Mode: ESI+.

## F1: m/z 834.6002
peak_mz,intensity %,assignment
184.0745,35,C5H15NO4P+
185.0789,3,
640.6002,9,
651.5361,7,
693.6175,2,C47H81O3+
764.5929,11,C45H83NO6P+
775.5131,5,
775.5486,6,C45H78NO7P+•
823.6609,6,
834.6001,100,precursor
Identity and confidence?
PC 40:6, C48H84NO8P, [M+H]+; phosphatidylcholine by its class-specific fragments. Eluted at 8.1 min.

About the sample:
Sample origin: Homo sapiens
Study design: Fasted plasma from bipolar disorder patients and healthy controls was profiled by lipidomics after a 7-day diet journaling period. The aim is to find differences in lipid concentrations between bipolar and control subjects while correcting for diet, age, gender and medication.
Method: positive mode QTOF
Clinical group: bipolar disorder (type I)
Material: fasted plasma
Title: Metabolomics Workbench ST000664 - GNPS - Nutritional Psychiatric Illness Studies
